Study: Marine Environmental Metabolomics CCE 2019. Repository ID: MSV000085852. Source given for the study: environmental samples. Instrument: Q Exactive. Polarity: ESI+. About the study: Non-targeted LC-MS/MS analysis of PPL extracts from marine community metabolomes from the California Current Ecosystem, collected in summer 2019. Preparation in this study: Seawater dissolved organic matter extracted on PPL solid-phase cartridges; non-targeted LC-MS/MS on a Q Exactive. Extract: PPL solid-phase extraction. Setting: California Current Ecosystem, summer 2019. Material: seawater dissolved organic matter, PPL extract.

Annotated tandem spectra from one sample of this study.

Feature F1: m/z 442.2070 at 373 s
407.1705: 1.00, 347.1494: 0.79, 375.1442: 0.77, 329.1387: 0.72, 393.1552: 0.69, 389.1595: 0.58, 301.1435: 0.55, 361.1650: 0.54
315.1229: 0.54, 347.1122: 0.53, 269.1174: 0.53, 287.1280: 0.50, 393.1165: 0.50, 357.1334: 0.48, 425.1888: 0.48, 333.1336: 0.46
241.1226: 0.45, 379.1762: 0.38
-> C21H32NO9+; most likely C21H28O9 as [M+NH4]+. No structure assigned.
Peaks: 241.1226 C16H17O2+; 315.1229 C18H19O5+; 329.1387 C19H21O5+; 333.1336 C18H21O6+; 347.1494 C19H23O6+ (C2H9NO3 lost); 357.1334 C20H21O6+ (CH11NO3 lost); 361.1650 C20H25O6+ (CH7NO3 lost); 375.1442 C20H23O7+ (CH9NO2 lost); 379.1762 C20H27O7+ (CH5NO2 lost); 393.1552 C20H25O8+ (CH7NO lost); 407.1705 C21H27O8+ (H2O + NH3 lost)

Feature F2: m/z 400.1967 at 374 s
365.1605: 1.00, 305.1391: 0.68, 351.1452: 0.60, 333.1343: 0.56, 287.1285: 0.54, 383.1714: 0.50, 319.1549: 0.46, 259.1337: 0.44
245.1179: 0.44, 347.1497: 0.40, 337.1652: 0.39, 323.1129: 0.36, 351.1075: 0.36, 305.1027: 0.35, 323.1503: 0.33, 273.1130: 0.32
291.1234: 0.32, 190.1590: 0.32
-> Ion formula C19H30NO8+; adduct and structure open.
Peaks: 190.1590 C13H20N+; 259.1337 C16H19O3+; 273.1130 C16H17O4+; 287.1285 C17H19O4+; 291.1234 C16H19O5+; 305.1027 C16H17O6+ (C3H13NO2 lost); 305.1391 C17H21O5+ (C2H9NO3 lost); 319.1549 C18H23O5+ (CH7NO3 lost); 323.1129 C16H19O7+ (C3H11NO lost); 323.1503 C17H23O6+ (C2H7NO2 lost); 333.1343 C18H21O6+ (CH9NO2 lost); 337.1652 C18H25O6+ (CH5NO2 lost); 347.1497 C19H23O6+ (2 H2O + NH3 lost); 351.1452 C18H23O7+ (CH7NO lost); 365.1605 C19H25O7+ (H2O + NH3 lost); 383.1714 C19H27O8+ (NH3 lost)

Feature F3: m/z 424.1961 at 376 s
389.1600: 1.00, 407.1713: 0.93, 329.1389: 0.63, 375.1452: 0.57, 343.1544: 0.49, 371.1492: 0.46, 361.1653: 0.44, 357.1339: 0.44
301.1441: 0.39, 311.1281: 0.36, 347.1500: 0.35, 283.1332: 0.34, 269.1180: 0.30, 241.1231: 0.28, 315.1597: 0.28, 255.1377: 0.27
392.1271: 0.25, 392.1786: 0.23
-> C21H30NO8+; most likely C21H26O8 as [M+NH4]+. No structure assigned.
Peaks: 241.1231 C16H17O2+; 283.1332 C18H19O3+; 301.1441 C18H21O4+; 311.1281 C19H19O4+; 315.1597 C19H23O4+; 329.1389 C19H21O5+ (C2H9NO3 lost); 343.1544 C20H23O5+ (CH7NO3 lost); 347.1500 C19H23O6+ (C2H7NO2 lost); 357.1339 C20H21O6+ (CH9NO2 lost); 361.1653 C20H25O6+ (CH5NO2 lost); 371.1492 C21H23O6+ (2 H2O + NH3 lost); 375.1452 C20H23O7+ (CH7NO lost); 389.1600 C21H25O7+ (H2O + NH3 lost); 407.1713 C21H27O8+ (NH3 lost)

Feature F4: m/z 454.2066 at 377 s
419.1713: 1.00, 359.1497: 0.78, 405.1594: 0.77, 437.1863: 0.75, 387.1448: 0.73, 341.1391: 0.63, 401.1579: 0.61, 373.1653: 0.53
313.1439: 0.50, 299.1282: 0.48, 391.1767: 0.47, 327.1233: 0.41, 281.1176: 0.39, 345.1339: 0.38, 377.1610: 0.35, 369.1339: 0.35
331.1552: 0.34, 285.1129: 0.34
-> C22H32NO9+; most likely C22H28O9 as [M+NH4]+. No structure assigned.
Peaks: 313.1439 C19H21O4+; 327.1233 C19H19O5+; 331.1552 C19H23O5+; 341.1391 C20H21O5+; 345.1339 C19H21O6+; 359.1497 C20H23O6+ (C2H9NO3 lost); 369.1339 C21H21O6+ (CH11NO3 lost); 373.1653 C21H25O6+ (CH7NO3 lost); 377.1610 C20H25O7+ (C2H7NO2 lost); 387.1448 C21H23O7+ (CH9NO2 lost); 391.1767 C21H27O7+ (CH5NO2 lost); 419.1713 C22H27O8+ (H2O + NH3 lost)

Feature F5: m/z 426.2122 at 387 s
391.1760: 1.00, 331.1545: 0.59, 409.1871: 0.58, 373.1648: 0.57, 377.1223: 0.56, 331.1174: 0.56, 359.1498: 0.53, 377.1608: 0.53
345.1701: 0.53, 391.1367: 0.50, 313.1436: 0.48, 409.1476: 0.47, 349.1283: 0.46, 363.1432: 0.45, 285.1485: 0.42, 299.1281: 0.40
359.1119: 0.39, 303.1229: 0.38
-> C21H32NO8+; most likely C21H28O8 as [M+NH4]+. No structure assigned.
Peaks: 299.1281 C18H19O4+; 313.1436 C19H21O4+; 331.1545 C19H23O5+ (C2H9NO3 lost); 345.1701 C20H25O5+ (CH7NO3 lost); 349.1283 C18H21O7+ (C3H11NO lost); 359.1498 C20H23O6+ (CH9NO2 lost); 373.1648 C21H25O6+ (2 H2O + NH3 lost); 377.1608 C20H25O7+ (CH7NO lost); 391.1760 C21H27O7+ (H2O + NH3 lost); 409.1871 C21H29O8+ (NH3 lost)

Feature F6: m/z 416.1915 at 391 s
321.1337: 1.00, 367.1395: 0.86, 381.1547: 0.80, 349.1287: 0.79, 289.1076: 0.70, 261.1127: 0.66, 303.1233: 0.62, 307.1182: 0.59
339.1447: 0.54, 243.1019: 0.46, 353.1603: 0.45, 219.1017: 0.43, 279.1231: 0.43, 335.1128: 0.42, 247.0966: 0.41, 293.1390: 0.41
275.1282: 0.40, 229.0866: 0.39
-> C19H30NO9+; most likely C19H26O9 as [M+NH4]+. No structure assigned.
Peaks: 219.1017 C13H15O3+; 275.1282 C16H19O4+; 279.1231 C15H19O5+; 289.1076 C16H17O5+; 293.1390 C16H21O5+; 303.1233 C17H19O5+; 307.1182 C16H19O6+; 321.1337 C17H21O6+ (C2H9NO3 lost); 335.1128 C17H19O7+ (C2H11NO2 lost); 339.1447 C17H23O7+ (C2H7NO2 lost); 349.1287 C18H21O7+ (CH9NO2 lost); 353.1603 C18H25O7+ (CH5NO2 lost); 367.1395 C18H23O8+ (CH7NO lost); 381.1547 C19H25O8+ (H2O + NH3 lost)

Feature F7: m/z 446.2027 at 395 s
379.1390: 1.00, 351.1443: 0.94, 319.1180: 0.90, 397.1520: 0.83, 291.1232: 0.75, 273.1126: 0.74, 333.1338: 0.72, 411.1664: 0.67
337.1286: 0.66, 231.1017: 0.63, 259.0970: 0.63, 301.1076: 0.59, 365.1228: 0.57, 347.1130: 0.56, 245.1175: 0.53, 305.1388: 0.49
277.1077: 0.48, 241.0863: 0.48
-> C20H32NO10+; most likely C20H28O10 as [M+NH4]+. No structure assigned.
Peaks: 231.1017 C14H15O3+; 241.0863 C15H13O3+; 245.1175 C15H17O3+; 301.1076 C17H17O5+; 305.1388 C17H21O5+; 319.1180 C17H19O6+; 333.1338 C18H21O6+; 337.1286 C17H21O7+; 347.1130 C18H19O7+ (C2H13NO3 lost); 351.1443 C18H23O7+ (C2H9NO3 lost); 379.1390 C19H23O8+ (CH9NO2 lost); 397.1520 C19H25O9+ (CH7NO lost); 411.1664 C20H27O9+ (H2O + NH3 lost)

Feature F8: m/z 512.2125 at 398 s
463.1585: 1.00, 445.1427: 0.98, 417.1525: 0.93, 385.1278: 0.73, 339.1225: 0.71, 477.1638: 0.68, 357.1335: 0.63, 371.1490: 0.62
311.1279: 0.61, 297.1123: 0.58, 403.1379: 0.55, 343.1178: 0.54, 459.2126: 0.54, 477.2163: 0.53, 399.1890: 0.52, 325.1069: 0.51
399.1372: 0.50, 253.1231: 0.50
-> Not annotated.

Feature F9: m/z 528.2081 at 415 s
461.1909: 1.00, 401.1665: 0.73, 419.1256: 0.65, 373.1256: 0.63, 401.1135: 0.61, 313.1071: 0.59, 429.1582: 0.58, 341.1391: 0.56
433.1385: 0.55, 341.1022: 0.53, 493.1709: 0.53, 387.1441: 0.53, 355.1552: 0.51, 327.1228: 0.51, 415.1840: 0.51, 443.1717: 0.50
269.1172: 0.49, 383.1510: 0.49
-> Not annotated.

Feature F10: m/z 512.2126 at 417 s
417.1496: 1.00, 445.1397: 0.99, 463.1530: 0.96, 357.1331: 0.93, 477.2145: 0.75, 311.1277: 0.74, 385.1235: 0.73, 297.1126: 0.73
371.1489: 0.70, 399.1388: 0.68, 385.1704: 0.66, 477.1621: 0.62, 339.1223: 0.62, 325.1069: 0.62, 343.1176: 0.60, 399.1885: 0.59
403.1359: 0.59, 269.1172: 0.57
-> Not annotated.

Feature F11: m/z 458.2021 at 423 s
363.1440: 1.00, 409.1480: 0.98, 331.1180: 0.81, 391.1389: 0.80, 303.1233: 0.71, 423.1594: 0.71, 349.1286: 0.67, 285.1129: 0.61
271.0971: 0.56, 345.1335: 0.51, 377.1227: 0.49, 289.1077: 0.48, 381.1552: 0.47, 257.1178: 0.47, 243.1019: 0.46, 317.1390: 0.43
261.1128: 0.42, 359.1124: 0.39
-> C21H32NO10+; most likely C21H28O10 as [M+NH4]+. No structure assigned.
Peaks: 243.1019 C15H15O3+; 261.1128 C15H17O4+; 317.1390 C18H21O5+; 331.1180 C18H19O6+; 345.1335 C19H21O6+; 349.1286 C18H21O7+; 363.1440 C19H23O7+ (C2H9NO3 lost); 381.1552 C19H25O8+ (C2H7NO2 lost); 391.1389 C20H23O8+ (CH9NO2 lost)

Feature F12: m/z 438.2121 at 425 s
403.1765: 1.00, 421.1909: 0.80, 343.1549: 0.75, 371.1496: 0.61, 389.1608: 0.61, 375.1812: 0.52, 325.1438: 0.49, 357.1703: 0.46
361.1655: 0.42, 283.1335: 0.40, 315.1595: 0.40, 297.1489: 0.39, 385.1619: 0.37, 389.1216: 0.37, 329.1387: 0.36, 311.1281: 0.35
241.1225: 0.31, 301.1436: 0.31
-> C22H32NO8+; most likely C22H28O8 as [M+NH4]+. No structure assigned. Likely class: Prenol lipids.
Peaks: 241.1225 C16H17O2+; 297.1489 C19H21O3+; 301.1436 C18H21O4+; 311.1281 C19H19O4+; 315.1595 C19H23O4+; 325.1438 C20H21O4+; 329.1387 C19H21O5+; 343.1549 C20H23O5+ (C2H9NO3 lost); 357.1703 C21H25O5+ (CH7NO3 lost); 361.1655 C20H25O6+ (C2H7NO2 lost); 371.1496 C21H23O6+ (CH9NO2 lost); 375.1812 C21H27O6+ (CH5NO2 lost); 389.1608 C21H25O7+ (CH7NO lost); 403.1765 C22H27O7+ (H2O + NH3 lost)

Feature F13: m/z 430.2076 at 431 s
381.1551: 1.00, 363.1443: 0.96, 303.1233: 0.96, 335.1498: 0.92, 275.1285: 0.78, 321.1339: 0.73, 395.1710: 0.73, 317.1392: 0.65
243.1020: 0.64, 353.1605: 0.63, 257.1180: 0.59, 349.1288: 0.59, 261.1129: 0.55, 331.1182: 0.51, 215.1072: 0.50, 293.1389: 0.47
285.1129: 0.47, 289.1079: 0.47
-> C20H32NO9+; most likely C20H28O9 as [M+NH4]+. No structure assigned.
Peaks: 215.1072 C14H15O2+; 285.1129 C17H17O4+; 293.1389 C16H21O5+; 303.1233 C17H19O5+; 317.1392 C18H21O5+; 321.1339 C17H21O6+; 331.1182 C18H19O6+ (C2H13NO3 lost); 335.1498 C18H23O6+ (C2H9NO3 lost); 349.1288 C18H21O7+ (C2H11NO2 lost); 353.1605 C18H25O7+ (C2H7NO2 lost); 363.1443 C19H23O7+ (CH9NO2 lost); 381.1551 C19H25O8+ (CH7NO lost); 395.1710 C20H27O8+ (H2O + NH3 lost)

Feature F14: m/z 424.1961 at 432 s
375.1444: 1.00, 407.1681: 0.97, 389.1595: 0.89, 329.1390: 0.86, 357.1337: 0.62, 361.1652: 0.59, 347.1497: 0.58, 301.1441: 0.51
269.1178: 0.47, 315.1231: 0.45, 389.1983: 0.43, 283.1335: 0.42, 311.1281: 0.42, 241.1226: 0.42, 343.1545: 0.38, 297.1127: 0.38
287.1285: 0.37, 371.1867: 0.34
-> C21H30NO8+; most likely C21H26O8 as [M+NH4]+. No structure assigned.
Peaks: 241.1226 C16H17O2+; 283.1335 C18H19O3+; 287.1285 C17H19O4+; 297.1127 C18H17O4+; 301.1441 C18H21O4+; 311.1281 C19H19O4+; 315.1231 C18H19O5+; 329.1390 C19H21O5+ (C2H9NO3 lost); 343.1545 C20H23O5+ (CH7NO3 lost); 347.1497 C19H23O6+ (C2H7NO2 lost); 357.1337 C20H21O6+ (CH9NO2 lost); 361.1652 C20H25O6+ (CH5NO2 lost); 375.1444 C20H23O7+ (CH7NO lost)

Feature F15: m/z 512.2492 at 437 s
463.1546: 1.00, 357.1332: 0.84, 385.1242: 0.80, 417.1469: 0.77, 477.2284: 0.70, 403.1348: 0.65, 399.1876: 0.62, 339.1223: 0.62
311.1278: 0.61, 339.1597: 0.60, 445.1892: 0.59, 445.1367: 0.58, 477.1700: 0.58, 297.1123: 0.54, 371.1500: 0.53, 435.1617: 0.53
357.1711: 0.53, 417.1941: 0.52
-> No annotation.

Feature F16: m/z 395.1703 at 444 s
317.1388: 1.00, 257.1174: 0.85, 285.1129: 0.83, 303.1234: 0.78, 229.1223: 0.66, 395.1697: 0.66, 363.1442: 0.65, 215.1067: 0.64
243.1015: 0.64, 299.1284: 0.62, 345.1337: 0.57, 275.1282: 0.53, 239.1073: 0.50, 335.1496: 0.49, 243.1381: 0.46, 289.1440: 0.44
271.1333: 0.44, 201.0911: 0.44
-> C20H27O8+; most likely C20H26O8 as [M+H]+. No structure assigned.
Peaks: 201.0911 C13H13O2+; 215.1067 C14H15O2+; 229.1223 C15H17O2+; 243.1381 C16H19O2+; 257.1174 C16H17O3+; 271.1333 C17H19O3+; 275.1282 C16H19O4+; 285.1129 C17H17O4+; 289.1440 C17H21O4+; 299.1284 C18H19O4+ (C2H8O4 lost); 303.1234 C17H19O5+ (C3H8O3 lost); 317.1388 C18H21O5+ (C2H6O3 lost); 335.1496 C18H23O6+ (C2H4O2 lost); 345.1337 C19H21O6+ (CH6O2 lost); 363.1442 C19H23O7+ (CH4O lost); 395.1697 C20H27O8+ (precursor)

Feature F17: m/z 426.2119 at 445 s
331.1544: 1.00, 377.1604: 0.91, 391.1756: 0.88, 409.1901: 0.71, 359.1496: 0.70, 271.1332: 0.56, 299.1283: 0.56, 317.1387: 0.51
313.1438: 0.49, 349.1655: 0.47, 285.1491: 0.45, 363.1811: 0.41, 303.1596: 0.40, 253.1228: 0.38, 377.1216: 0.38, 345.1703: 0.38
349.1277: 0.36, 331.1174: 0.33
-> C21H32NO8+; most likely C21H28O8 as [M+NH4]+. No structure assigned.
Peaks: 285.1491 C18H21O3+; 299.1283 C18H19O4+; 303.1596 C18H23O4+; 313.1438 C19H21O4+; 317.1387 C18H21O5+; 331.1544 C19H23O5+ (C2H9NO3 lost); 345.1703 C20H25O5+ (CH7NO3 lost); 349.1655 C19H25O6+ (C2H7NO2 lost); 359.1496 C20H23O6+ (CH9NO2 lost); 363.1811 C20H27O6+ (CH5NO2 lost); 377.1604 C20H25O7+ (CH7NO lost); 391.1756 C21H27O7+ (H2O + NH3 lost)

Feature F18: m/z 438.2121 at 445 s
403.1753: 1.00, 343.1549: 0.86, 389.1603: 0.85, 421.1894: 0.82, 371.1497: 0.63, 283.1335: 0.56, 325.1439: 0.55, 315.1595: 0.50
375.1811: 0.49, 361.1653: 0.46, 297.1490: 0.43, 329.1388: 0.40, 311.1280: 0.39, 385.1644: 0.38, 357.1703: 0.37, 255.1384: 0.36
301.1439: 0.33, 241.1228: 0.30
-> C22H32NO8+; most likely C22H28O8 as [M+NH4]+. No structure assigned.
Peaks: 241.1228 C16H17O2+; 255.1384 C17H19O2+; 297.1490 C19H21O3+; 301.1439 C18H21O4+; 311.1280 C19H19O4+; 315.1595 C19H23O4+; 325.1439 C20H21O4+; 329.1388 C19H21O5+; 343.1549 C20H23O5+ (C2H9NO3 lost); 357.1703 C21H25O5+ (CH7NO3 lost); 361.1653 C20H25O6+ (C2H7NO2 lost); 371.1497 C21H23O6+ (CH9NO2 lost); 375.1811 C21H27O6+ (CH5NO2 lost); 389.1603 C21H25O7+ (CH7NO lost); 403.1753 C22H27O7+ (H2O + NH3 lost)

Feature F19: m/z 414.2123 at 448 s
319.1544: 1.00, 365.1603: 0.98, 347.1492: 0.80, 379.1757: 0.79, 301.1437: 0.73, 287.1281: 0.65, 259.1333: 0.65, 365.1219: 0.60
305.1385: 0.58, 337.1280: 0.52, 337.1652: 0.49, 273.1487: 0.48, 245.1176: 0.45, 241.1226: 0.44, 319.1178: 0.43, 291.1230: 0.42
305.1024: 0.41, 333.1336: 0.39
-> C20H32NO8+; most likely C20H28O8 as [M+NH4]+. No structure assigned.
Peaks: 273.1487 C17H21O3+; 287.1281 C17H19O4+; 301.1437 C18H21O4+; 305.1385 C17H21O5+; 319.1178 C17H19O6+ (C3H13NO2 lost); 319.1544 C18H23O5+ (C2H9NO3 lost); 333.1336 C18H21O6+ (C2H11NO2 lost); 337.1652 C18H25O6+ (C2H7NO2 lost); 347.1492 C19H23O6+ (CH9NO2 lost); 365.1603 C19H25O7+ (CH7NO lost); 379.1757 C20H27O7+ (H2O + NH3 lost)

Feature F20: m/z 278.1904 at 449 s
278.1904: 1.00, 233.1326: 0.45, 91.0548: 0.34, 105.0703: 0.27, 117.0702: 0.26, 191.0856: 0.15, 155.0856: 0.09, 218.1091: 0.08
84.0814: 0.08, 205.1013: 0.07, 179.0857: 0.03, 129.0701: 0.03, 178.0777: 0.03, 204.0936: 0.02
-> Neutral formula C20H23N ([M+H]+); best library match Amitriptyline, SMILES CN(C)CCC=C1c2ccccc2CCc2ccccc21. Isomers are not excluded. (Dibenzocycloheptenes).
Peaks: 84.0814 C5H10N+; 91.0548 C7H7+ benzyl/tropylium; 105.0703 C8H9+; 117.0702 C9H9+; 129.0701 C10H9+; 155.0856 C12H11+; 179.0857 C14H11+ (C6H13N lost); 191.0856 C15H11+ (C5H13N lost); 205.1013 C16H13+ from *C=C1c2ccccc2CCc2ccccc21; 218.1091 C17H14+•; 233.1326 C18H17+ (C2H7N lost); 278.1904 C20H24N+ (precursor)

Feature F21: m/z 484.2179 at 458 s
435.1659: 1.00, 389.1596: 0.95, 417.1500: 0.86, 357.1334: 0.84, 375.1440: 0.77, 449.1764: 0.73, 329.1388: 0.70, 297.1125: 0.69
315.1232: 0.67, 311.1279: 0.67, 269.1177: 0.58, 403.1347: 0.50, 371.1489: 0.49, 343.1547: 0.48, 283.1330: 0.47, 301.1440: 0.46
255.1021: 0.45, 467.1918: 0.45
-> C23H34NO10+; most likely C23H30O10 as [M+NH4]+. No structure assigned.
Peaks: 255.1021 C16H15O3+; 301.1440 C18H21O4+; 343.1547 C20H23O5+; 357.1334 C20H21O6+; 375.1440 C20H23O7+; 389.1596 C21H25O7+ (C2H9NO3 lost); 435.1659 C22H27O9+ (CH7NO lost); 467.1918 C23H31O10+ (NH3 lost)

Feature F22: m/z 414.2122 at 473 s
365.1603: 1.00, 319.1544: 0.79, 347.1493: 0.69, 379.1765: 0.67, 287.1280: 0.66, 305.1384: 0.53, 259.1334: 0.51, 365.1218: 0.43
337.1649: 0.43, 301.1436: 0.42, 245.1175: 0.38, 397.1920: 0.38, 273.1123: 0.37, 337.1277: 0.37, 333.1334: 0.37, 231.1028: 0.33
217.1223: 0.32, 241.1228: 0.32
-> C20H32NO8+; most likely C20H28O8 as [M+NH4]+. No structure assigned.
Peaks: 217.1223 C14H17O2+; 287.1280 C17H19O4+; 301.1436 C18H21O4+; 319.1544 C18H23O5+ (C2H9NO3 lost); 333.1334 C18H21O6+ (C2H11NO2 lost); 337.1649 C18H25O6+ (C2H7NO2 lost); 347.1493 C19H23O6+ (CH9NO2 lost); 365.1603 C19H25O7+ (CH7NO lost); 379.1765 C20H27O7+ (H2O + NH3 lost)

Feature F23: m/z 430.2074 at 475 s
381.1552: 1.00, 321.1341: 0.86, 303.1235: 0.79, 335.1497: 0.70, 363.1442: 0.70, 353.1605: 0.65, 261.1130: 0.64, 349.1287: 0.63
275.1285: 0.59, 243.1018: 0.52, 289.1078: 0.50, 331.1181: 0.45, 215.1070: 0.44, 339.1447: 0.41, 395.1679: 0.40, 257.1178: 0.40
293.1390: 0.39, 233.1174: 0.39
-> C20H32NO9+; most likely C20H28O9 as [M+NH4]+. No structure assigned.
Peaks: 215.1070 C14H15O2+; 233.1174 C14H17O3+; 293.1390 C16H21O5+; 303.1235 C17H19O5+; 321.1341 C17H21O6+; 331.1181 C18H19O6+ (C2H13NO3 lost); 335.1497 C18H23O6+ (C2H9NO3 lost); 339.1447 C17H23O7+ (C3H9NO2 lost); 349.1287 C18H21O7+ (C2H11NO2 lost); 353.1605 C18H25O7+ (C2H7NO2 lost); 363.1442 C19H23O7+ (CH9NO2 lost); 381.1552 C19H25O8+ (CH7NO lost)

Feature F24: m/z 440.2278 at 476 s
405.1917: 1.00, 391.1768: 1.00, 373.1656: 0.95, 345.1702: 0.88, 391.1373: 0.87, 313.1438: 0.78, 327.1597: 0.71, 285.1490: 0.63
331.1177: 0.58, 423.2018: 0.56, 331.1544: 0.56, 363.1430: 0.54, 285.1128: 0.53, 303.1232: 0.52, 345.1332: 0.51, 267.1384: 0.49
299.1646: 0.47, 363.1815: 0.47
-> C22H34NO8+; most likely C22H30O8 as [M+NH4]+. No structure assigned.
Peaks: 299.1646 C19H23O3+; 313.1438 C19H21O4+; 327.1597 C20H23O4+; 331.1544 C19H23O5+; 345.1702 C20H25O5+ (C2H9NO3 lost); 363.1815 C20H27O6+ (C2H7NO2 lost); 373.1656 C21H25O6+ (CH9NO2 lost); 391.1768 C21H27O7+ (CH7NO lost); 405.1917 C22H29O7+ (H2O + NH3 lost); 423.2018 C22H31O8+ (NH3 lost)

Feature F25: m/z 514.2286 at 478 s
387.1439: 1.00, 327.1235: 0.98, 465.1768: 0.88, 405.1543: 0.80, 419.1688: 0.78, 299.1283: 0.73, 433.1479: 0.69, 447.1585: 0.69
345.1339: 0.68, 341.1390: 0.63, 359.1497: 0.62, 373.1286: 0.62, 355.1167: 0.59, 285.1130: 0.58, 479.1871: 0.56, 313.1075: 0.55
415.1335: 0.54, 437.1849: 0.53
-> Not annotated.

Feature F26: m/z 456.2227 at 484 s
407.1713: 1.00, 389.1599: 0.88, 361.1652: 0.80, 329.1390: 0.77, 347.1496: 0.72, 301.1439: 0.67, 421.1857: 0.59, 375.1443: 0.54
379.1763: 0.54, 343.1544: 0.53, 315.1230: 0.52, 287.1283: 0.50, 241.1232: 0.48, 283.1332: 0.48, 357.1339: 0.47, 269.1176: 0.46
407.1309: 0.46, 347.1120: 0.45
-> C22H34NO9+; most likely C22H30O9 as [M+NH4]+. No structure assigned.
Peaks: 241.1232 C16H17O2+; 329.1390 C19H21O5+; 343.1544 C20H23O5+; 347.1496 C19H23O6+; 357.1339 C20H21O6+ (C2H13NO3 lost); 361.1652 C20H25O6+ (C2H9NO3 lost); 375.1443 C20H23O7+ (C2H11NO2 lost); 379.1763 C20H27O7+ (C2H7NO2 lost); 389.1599 C21H25O7+ (CH9NO2 lost); 407.1713 C21H27O8+ (CH7NO lost)

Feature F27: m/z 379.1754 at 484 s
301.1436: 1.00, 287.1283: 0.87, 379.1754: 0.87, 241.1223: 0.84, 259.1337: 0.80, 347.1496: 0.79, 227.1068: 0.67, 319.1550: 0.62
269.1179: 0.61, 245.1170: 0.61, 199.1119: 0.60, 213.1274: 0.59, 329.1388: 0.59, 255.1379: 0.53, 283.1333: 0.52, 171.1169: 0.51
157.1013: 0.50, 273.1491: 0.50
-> C20H27O7+; most likely C20H26O7 as [M+H]+. No structure assigned.
Peaks: 157.1013 C12H13+; 171.1169 C13H15+; 199.1119 C14H15O+; 213.1274 C15H17O+; 227.1068 C15H15O2+; 259.1337 C16H19O3+; 269.1179 C17H17O3+; 273.1491 C17H21O3+; 283.1333 C18H19O3+ (C2H8O4 lost); 287.1283 C17H19O4+ (C3H8O3 lost); 301.1436 C18H21O4+ (C2H6O3 lost); 319.1550 C18H23O5+ (C2H4O2 lost); 329.1388 C19H21O5+ (CH6O2 lost); 347.1496 C19H23O6+ (CH4O lost); 379.1754 C20H27O7+ (precursor)

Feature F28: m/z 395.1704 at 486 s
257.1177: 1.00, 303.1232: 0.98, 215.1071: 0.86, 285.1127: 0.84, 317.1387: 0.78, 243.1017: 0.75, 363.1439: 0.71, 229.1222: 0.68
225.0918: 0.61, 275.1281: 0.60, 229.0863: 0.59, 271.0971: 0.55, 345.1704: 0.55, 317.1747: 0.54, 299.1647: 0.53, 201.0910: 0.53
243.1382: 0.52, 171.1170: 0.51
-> C20H27O8+; most likely C20H26O8 as [M+H]+. No structure assigned.
Peaks: 171.1170 C13H15+; 201.0910 C13H13O2+; 215.1071 C14H15O2+; 229.0863 C14H13O3+; 243.1017 C15H15O3+; 243.1382 C16H19O2+; 257.1177 C16H17O3+; 275.1281 C16H19O4+; 285.1127 C17H17O4+; 299.1647 C19H23O3+ (CH4O5 lost); 303.1232 C17H19O5+ (C3H8O3 lost); 317.1387 C18H21O5+ (C2H6O3 lost)

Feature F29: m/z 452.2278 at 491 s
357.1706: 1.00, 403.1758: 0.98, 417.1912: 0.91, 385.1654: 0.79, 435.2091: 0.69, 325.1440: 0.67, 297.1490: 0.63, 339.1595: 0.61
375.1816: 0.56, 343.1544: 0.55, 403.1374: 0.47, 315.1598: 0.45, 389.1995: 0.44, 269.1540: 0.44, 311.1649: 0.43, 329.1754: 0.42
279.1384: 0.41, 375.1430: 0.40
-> C23H34NO8+; most likely C23H30O8 as [M+NH4]+. No structure assigned. Likely class: Prenol lipids.
Peaks: 269.1540 C18H21O2+; 311.1649 C20H23O3+; 315.1598 C19H23O4+; 325.1440 C20H21O4+; 329.1754 C20H25O4+; 339.1595 C21H23O4+; 343.1544 C20H23O5+; 357.1706 C21H25O5+ (C2H9NO3 lost); 375.1816 C21H27O6+ (C2H7NO2 lost); 385.1654 C22H25O6+ (CH9NO2 lost); 403.1758 C22H27O7+ (CH7NO lost); 417.1912 C23H29O7+ (H2O + NH3 lost)
